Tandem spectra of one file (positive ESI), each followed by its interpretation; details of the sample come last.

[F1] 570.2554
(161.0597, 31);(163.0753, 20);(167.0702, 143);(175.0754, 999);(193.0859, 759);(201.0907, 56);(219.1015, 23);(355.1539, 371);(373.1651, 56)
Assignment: Likely formula C27H36O12 ([M+NH4]+, ion C27H40NO12+). Observed at 248 s.
Assigned peaks: 167.0702: C9H11O3+; 175.0754: C11H11O2+; 193.0859: C11H13O3+; 201.0907: C13H13O2+; 373.1651: C21H25O6+

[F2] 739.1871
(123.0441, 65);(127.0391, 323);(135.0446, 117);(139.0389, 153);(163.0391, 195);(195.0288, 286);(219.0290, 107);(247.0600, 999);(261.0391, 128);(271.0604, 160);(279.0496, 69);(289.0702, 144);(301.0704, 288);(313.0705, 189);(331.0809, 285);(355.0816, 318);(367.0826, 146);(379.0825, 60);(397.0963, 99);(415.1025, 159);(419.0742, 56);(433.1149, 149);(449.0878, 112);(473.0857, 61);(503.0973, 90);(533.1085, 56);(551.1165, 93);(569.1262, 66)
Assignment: Likely formula C36H34O17 ([M+H]+, ion C36H35O17+). Observed at 249 s.
Assigned peaks: 123.0441: C7H7O2+; 127.0391: C6H7O3+; 135.0446: C8H7O2+; 139.0389: C7H7O3+; 163.0391: C9H7O3+; 195.0288: C9H7O5+; 219.0290: C11H7O5+; 247.0600: C13H11O5+; 261.0391: C13H9O6+; 271.0604: C15H11O5+; 279.0496: C13H11O7+; 289.0702: C15H13O6+; 301.0704: C16H13O6+; 313.0705: C17H13O6+; 331.0809: C17H15O7+; 355.0816: C19H15O7+; 367.0826: C20H15O7+; 379.0825: C21H15O7+; 415.1025: C21H19O9+; 433.1149: C21H21O10+; 449.0878: C24H17O9+; 503.0973: C27H19O10+; 533.1085: C28H21O11+

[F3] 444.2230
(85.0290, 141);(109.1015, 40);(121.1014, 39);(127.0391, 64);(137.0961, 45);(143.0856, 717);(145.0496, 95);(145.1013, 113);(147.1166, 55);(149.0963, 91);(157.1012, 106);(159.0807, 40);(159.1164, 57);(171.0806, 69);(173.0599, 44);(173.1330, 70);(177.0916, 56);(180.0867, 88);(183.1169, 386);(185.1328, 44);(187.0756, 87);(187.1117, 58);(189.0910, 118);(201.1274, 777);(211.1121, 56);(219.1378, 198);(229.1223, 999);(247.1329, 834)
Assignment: Likely formula C21H30O9 ([M+NH4]+, ion C21H34NO9+). Observed at 251 s.
Assigned peaks: 85.0290: C4H5O2+; 109.1015: C8H13+; 127.0391: C6H7O3+; 137.0961: C9H13O+; 143.0856: C11H11+; 145.0496: C6H9O4+; 145.1013: C11H13+; 147.1166: C11H15+; 149.0963: C10H13O+; 157.1012: C12H13+; 159.1164: C12H15+; 171.0806: C12H11O+; 173.0599: C11H9O2+; 173.1330: C13H17+; 177.0916: C11H13O2+; 180.0867: C6H14NO5+; 183.1169: C14H15+; 185.1328: C14H17+; 187.0756: C12H11O2+; 187.1117: C13H15O+; 189.0910: C12H13O2+; 201.1274: C14H17O+; 211.1121: C15H15O+; 219.1378: C14H19O2+; 229.1223: C15H17O2+; 247.1329: C15H19O3+

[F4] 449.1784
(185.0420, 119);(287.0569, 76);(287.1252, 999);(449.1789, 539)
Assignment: Likely formula C21H30O9 ([M+Na]+, ion C21H30NaO9+). Observed at 252 s.
Assigned peaks: 185.0420: C6H10NaO5+; 287.1252: C15H20NaO4+; 449.1789: C21H30NaO9+ precursor

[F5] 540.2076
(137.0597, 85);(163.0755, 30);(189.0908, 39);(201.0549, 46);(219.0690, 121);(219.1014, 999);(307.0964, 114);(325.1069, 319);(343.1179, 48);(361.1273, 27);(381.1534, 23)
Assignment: Likely formula C25H30O12 ([M+NH4]+, ion C25H34NO12+). Observed at 255 s.
Assigned peaks: 137.0597: C8H9O2+; 201.0549: C12H9O3+; 219.0690: C15H9NO+•; 219.1014: C13H15O3+; 343.1179: C19H19O6+

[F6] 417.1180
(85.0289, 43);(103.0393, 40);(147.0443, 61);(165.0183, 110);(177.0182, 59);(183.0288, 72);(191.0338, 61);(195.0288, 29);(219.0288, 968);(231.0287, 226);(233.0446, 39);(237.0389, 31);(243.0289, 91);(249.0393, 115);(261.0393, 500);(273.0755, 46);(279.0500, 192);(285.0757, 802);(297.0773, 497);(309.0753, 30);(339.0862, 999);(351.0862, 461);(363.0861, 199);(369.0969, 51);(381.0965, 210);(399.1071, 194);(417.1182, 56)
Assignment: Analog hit: 1,5-anhydro-1-[2,4,6-trihydroxy-3-(4-hydroxybenzoyl)phenyl]-d-glucitol | O=C(c1ccc(O)cc1)c1c(O)cc(O)c(C2OC(CO)C(O)C(O)C2O)c1O | [M+H-H2O]+ | delta +26.0157 | +C2H2. That gives C21H21O9+. Probably C2H2 more (two carbons and a double bond); the site is not known. The link is tentative. Observed at 261 s.
Assigned peaks: 147.0443: C9H7O2+; 165.0183: C8H5O4+; 177.0182: C9H5O4+; 191.0338: C10H7O4+; 219.0288: C11H7O5+; 231.0287: C12H7O5+; 243.0289: C13H7O5+; 261.0393: C13H9O6+; 285.0757: C16H13O5+; 297.0773: C17H13O5+; 339.0862: C19H15O6+; 351.0862: C20H15O6+; 363.0861: C21H15O6+; 381.0965: C21H17O7+; 399.1071: C21H19O8+; 417.1182: C21H21O9+ precursor

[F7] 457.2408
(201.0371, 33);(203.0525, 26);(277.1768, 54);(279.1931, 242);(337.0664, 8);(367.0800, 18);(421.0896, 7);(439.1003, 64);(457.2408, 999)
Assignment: Likely formula C21H38O9 ([M+Na]+, ion C21H38NaO9+). Observed at 261 s.
Assigned peaks: 201.0371: C6H10NaO6+; 203.0525: C6H12NaO6+; 277.1768: C15H26NaO3+; 279.1931: C15H28NaO3+; 457.2408: C21H38NaO9+ precursor

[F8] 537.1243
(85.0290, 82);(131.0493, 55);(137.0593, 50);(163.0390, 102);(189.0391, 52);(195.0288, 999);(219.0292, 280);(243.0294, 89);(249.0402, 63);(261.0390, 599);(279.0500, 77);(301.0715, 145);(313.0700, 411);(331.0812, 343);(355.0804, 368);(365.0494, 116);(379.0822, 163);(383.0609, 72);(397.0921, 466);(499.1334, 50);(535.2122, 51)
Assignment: Likely formula C24H24O14 ([M+H]+, ion C24H25O14+). Class: Flavonoids. Observed at 263 s.
Ranked candidates for C24H24O14 [M+H]+: O=C(O)CC(=O)OCC1OC(c2c(O)cc(O)c3c2OC(c2ccc(O)c(O)c2)CC3=O)C(O)C(O)C1O (in silico), p=12%; O=C(O)CC(=O)OCC1OC(c2c(O)cc3c(c2O)C(=O)CC(c2ccc(O)c(O)c2)O3)C(O)C(O)C1O (in silico), p=7%; other, p=81%
Assigned peaks: 85.0290: C4H5O2+; 131.0493: C9H7O+; 137.0593: C8H9O2+; 163.0390: C9H7O3+; 189.0391: C7H9O6+; 195.0288: C9H7O5+; 219.0292: C11H7O5+; 243.0294: C13H7O5+; 249.0402: C12H9O6+; 261.0390: C13H9O6+; 279.0500: C13H11O7+; 301.0715: C16H13O6+; 331.0812: C17H15O7+; 379.0822: C21H15O7+; 383.0609: C16H15O11+; 397.0921: C21H17O8+

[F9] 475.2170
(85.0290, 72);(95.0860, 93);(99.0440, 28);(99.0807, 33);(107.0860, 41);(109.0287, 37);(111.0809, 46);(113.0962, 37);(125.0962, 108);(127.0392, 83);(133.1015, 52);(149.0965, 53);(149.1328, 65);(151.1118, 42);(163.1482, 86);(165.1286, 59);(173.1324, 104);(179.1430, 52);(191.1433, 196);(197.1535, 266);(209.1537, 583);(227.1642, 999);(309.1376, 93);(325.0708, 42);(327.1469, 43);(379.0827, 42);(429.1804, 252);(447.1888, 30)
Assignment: Likely formula C22H34O11 ([M+H]+, ion C22H35O11+). Observed at 268 s.
Assigned peaks: 85.0290: C4H5O2+; 95.0860: C7H11+; 107.0860: C8H11+; 111.0809: C7H11O+; 125.0962: C8H13O+; 127.0392: C6H7O3+; 133.1015: C10H13+; 149.0965: C10H13O+; 149.1328: C11H17+; 151.1118: C10H15O+; 163.1482: C12H19+; 165.1286: C11H17O+; 173.1324: C13H17+; 179.1430: C12H19O+; 191.1433: C13H19O+; 197.1535: C12H21O2+; 209.1537: C13H21O2+; 227.1642: C13H23O3+

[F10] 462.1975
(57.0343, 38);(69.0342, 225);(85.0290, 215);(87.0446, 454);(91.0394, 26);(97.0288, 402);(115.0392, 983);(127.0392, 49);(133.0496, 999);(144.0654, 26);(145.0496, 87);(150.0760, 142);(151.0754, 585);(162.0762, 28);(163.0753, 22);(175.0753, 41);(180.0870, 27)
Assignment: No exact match. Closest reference: a known compound, CC(C)=CCc1cc(OC2OC(COC3OCC(O)(CO)C3O)C(O)C(O)C2O)ccc1O ([M+NH4]+ 490.2283), shifted by -28.0313 (-C2H4). That gives C20H28O11 ([M+NH4]+). The scaffold is a hypothesis. Observed at 269 s.
Assigned peaks: 57.0343: C3H5O+; 69.0342: C4H5O+; 85.0290: C4H5O2+; 87.0446: C4H7O2+; 97.0288: C5H5O2+; 115.0392: C5H7O3+; 127.0392: C6H7O3+; 133.0496: C5H9O4+; 145.0496: C6H9O4+; 150.0760: C5H12NO4+; 151.0754: C9H11O2+; 175.0753: C11H11O2+; 180.0870: C6H14NO5+

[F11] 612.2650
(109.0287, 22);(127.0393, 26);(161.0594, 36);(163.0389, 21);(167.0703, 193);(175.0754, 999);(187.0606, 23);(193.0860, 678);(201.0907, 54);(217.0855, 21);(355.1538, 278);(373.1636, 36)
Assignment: Likely formula C29H38O13 ([M+NH4]+, ion C29H42NO13+). Observed at 272 s.
Assigned peaks: 167.0703: C9H11O3+; 175.0754: C11H11O2+; 193.0860: C11H13O3+; 201.0907: C13H13O2+; 355.1538: C21H23O5+

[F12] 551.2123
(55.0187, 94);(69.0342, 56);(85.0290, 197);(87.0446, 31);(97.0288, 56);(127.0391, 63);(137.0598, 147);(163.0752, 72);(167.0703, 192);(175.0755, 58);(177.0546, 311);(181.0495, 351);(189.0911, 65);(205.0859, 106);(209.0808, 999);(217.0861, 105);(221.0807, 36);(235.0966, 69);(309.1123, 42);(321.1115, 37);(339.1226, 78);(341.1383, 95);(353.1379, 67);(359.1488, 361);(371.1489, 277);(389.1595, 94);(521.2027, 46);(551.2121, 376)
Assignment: Ion formula C27H35O12+; adduct and structure open. Observed at 272 s.
Assigned peaks: 55.0187: C3H3O+; 69.0342: C4H5O+; 85.0290: C4H5O2+; 97.0288: C5H5O2+; 127.0391: C6H7O3+; 137.0598: C8H9O2+; 163.0752: C10H11O2+; 167.0703: C9H11O3+; 175.0755: C11H11O2+; 177.0546: C10H9O3+; 181.0495: C9H9O4+; 189.0911: C12H13O2+; 205.0859: C12H13O3+; 209.0808: C11H13O4+; 217.0861: C13H13O3+; 235.0966: C13H15O4+; 309.1123: C19H17O4+; 339.1226: C20H19O5+; 341.1383: C20H21O5+; 353.1379: C21H21O5+; 359.1488: C20H23O6+; 371.1489: C21H23O6+; 389.1595: C21H25O7+; 521.2027: C26H33O11+; 551.2121: C27H35O12+ precursor

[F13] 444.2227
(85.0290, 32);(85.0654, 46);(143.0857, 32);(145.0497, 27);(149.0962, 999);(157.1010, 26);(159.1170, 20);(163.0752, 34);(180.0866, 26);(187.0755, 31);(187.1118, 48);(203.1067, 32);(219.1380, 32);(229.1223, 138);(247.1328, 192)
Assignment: Likely formula C21H30O9 ([M+NH4]+, ion C21H34NO9+). Observed at 273 s.
Assigned peaks: 85.0654: C5H9O+; 149.0962: C10H13O+; 187.1118: C13H15O+; 229.1223: C15H17O2+; 247.1328: C15H19O3+

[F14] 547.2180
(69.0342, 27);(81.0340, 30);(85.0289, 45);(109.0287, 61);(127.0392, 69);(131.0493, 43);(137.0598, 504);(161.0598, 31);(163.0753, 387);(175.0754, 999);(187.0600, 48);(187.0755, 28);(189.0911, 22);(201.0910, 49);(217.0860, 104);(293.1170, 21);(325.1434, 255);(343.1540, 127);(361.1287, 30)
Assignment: Ion formula C28H35O11+; adduct and structure open. Observed at 275 s.
Assigned peaks: 85.0289: C4H5O2+; 109.0287: C6H5O2+; 127.0392: C6H7O3+; 131.0493: C9H7O+; 137.0598: C8H9O2+; 163.0753: C10H11O2+; 175.0754: C11H11O2+; 187.0600: C8H11O5+; 201.0910: C13H13O2+; 217.0860: C13H13O3+; 325.1434: C20H21O4+; 343.1540: C20H23O5+

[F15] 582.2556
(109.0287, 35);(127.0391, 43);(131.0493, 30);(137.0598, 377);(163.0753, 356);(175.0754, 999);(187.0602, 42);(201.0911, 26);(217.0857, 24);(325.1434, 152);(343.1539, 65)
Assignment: Likely formula C28H36O12 ([M+NH4]+, ion C28H40NO12+). Observed at 275 s.
Assigned peaks: 127.0391: C6H7O3+; 137.0598: C8H9O2+; 163.0753: C10H11O2+; 175.0754: C11H11O2+; 187.0602: C8H11O5+; 325.1434: C20H21O4+; 343.1539: C20H23O5+

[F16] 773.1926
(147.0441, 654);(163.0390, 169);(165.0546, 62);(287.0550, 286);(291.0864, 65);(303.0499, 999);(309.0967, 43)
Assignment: Ion formula C36H37O19+; adduct and structure open. Class: Flavonoids. Observed at 278 s.
Assigned peaks: 147.0441: C9H7O2+; 163.0390: C9H7O3+; 165.0546: C9H9O3+; 287.0550: C15H11O6+; 291.0864: C15H15O6+; 303.0499: C15H11O7+; 309.0967: C15H17O7+

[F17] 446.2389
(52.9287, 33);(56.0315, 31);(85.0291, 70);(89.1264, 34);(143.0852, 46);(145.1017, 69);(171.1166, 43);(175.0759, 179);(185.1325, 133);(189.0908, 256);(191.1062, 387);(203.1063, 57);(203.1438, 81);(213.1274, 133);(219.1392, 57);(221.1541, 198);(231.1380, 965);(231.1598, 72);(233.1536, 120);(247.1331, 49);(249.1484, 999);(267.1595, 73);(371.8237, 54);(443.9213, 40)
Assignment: Likely formula C21H32O9 ([M+NH4]+, ion C21H36NO9+). Observed at 278 s.
Assigned peaks: 85.0291: C4H5O2+; 143.0852: C11H11+; 145.1017: C11H13+; 171.1166: C13H15+; 175.0759: C11H11O2+; 185.1325: C14H17+; 189.0908: C12H13O2+; 191.1062: C12H15O2+; 203.1063: C13H15O2+; 203.1438: C14H19O+; 213.1274: C15H17O+; 219.1392: C14H19O2+; 221.1541: C14H21O2+; 231.1380: C15H19O2+; 231.1598: C12H23O4+; 233.1536: C15H21O2+; 249.1484: C15H21O3+; 267.1595: C15H23O4+

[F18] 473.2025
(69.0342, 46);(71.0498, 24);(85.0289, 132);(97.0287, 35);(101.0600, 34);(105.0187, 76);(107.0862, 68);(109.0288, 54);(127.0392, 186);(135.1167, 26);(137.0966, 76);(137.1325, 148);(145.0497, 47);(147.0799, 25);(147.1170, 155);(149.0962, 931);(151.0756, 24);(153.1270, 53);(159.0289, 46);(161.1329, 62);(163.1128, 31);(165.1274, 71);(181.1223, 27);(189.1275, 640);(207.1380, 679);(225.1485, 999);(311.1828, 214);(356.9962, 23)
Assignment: Likely formula C22H32O11 ([M+H]+, ion C22H33O11+). Observed at 279 s.
Assigned peaks: 69.0342: C4H5O+; 85.0289: C4H5O2+; 105.0187: C3H5O4+; 107.0862: C8H11+; 109.0288: C6H5O2+; 127.0392: C6H7O3+; 137.0966: C9H13O+; 137.1325: C10H17+; 145.0497: C6H9O4+; 147.1170: C11H15+; 149.0962: C10H13O+; 153.1270: C10H17O+; 159.0289: C6H7O5+; 161.1329: C12H17+; 165.1274: C11H17O+; 189.1275: C13H17O+; 207.1380: C13H19O2+; 225.1485: C13H21O3+

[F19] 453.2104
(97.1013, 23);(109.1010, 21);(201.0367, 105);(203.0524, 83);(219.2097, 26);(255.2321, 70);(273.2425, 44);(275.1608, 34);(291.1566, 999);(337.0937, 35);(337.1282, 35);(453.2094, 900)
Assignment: Likely formula C21H34O9 ([M+Na]+, ion C21H34NaO9+). Observed at 280 s.
Ranked candidates for C21H34O9 [M+Na]+: CC(O)CC(OC1OC(CO)C(O)C(O)C1O)C1=CCC2C(CC1C)OC(=O)C2C, p=12%; CC1=C2CC(O)(C(C)(C)O)C(OC3OC(CO)C(O)C(O)C3O)CC(C)C2CC1=O, p=8%; other, p=80%
Assigned peaks: 201.0367: C6H10NaO6+; 203.0524: C6H12NaO6+; 255.2321: C16H31O2+; 291.1566: C15H24NaO4+; 453.2094: C21H34NaO9+ precursor

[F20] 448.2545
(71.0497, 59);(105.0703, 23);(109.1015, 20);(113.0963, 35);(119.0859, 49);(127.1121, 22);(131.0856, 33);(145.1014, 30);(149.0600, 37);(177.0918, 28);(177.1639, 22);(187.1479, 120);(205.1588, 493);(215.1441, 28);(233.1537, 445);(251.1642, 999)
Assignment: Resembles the [M+NH4]+ spectrum of a known compound (CC1=C(COC2OC(CO)C(O)C(O)C2O)C(C(CO)C(=O)O)CC1, m/z 380.1915); the precursor differs by +C5H8. Likely C21H34O9, observed as [M+NH4]+. The scaffold is a hypothesis. Observed at 281 s.
Assigned peaks: 105.0703: C8H9+; 109.1015: C8H13+; 119.0859: C9H11+; 177.1639: C13H21+; 187.1479: C14H19+; 205.1588: C14H21O+; 215.1441: C15H19O+; 233.1537: C15H21O2+; 251.1642: C15H23O3+

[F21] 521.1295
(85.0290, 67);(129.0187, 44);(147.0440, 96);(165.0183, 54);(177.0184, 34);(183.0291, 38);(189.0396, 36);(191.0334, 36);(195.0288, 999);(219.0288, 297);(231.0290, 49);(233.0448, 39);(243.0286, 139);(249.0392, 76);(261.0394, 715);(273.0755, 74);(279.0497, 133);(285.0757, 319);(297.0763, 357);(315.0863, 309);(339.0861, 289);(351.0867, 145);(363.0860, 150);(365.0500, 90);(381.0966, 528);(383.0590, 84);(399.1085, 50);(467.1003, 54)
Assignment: Likely formula C24H24O13 ([M+H]+, ion C24H25O13+). Observed at 282 s.
Assigned peaks: 85.0290: C4H5O2+; 129.0187: C5H5O4+; 147.0440: C9H7O2+; 165.0183: C8H5O4+; 195.0288: C9H7O5+; 219.0288: C11H7O5+; 231.0290: C12H7O5+; 243.0286: C13H7O5+; 249.0392: C12H9O6+; 261.0394: C13H9O6+; 273.0755: C15H13O5+; 279.0497: C13H11O7+; 285.0757: C16H13O5+; 297.0763: C17H13O5+; 315.0863: C17H15O6+; 339.0861: C19H15O6+; 351.0867: C20H15O6+; 363.0860: C21H15O6+; 365.0500: C16H13O10+; 381.0966: C21H17O7+; 399.1085: C21H19O8+

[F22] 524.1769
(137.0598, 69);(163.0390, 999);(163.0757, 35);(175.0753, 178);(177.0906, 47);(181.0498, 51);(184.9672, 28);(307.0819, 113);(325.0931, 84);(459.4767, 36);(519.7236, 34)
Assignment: Likely formula C24H26O12 ([M+NH4]+, ion C24H30NO12+). Observed at 282 s.
Ranked candidates for C24H26O12 [M+NH4]+: O=C(O)CCc1ccc(OC2OC(COC(=O)C=Cc3ccc(O)c(O)c3)C(O)C(O)C2O)c(O)c1, p=26%; other, p=74%
Assigned peaks: 137.0598: C8H9O2+; 163.0390: C9H7O3+; 175.0753: C11H11O2+; 177.0906: C11H13O2+; 181.0498: C9H9O4+; 307.0819: C15H15O7+; 325.0931: C15H17O8+

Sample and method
Source: Pyrrosia lingua
Instrument: Orbitrap Fusion
Setting: botanical garden, adult live plants
Material: leaf
Data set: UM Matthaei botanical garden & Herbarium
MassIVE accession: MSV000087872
